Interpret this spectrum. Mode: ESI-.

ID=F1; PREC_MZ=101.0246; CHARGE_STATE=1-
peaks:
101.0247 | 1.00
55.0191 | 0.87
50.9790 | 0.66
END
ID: The ion is C4H5O3-. Estimated probability 0.95. It comes off at 171 s. Energy setting: 40.

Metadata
Mass spectrometer: Thermo Orbitrap Exploris 120
Run details: run type: pooled QC; chromatography: HILIC; Premier ZHILIC column (2.1 × 100 mm, 1.7 μm); material: Colon
Data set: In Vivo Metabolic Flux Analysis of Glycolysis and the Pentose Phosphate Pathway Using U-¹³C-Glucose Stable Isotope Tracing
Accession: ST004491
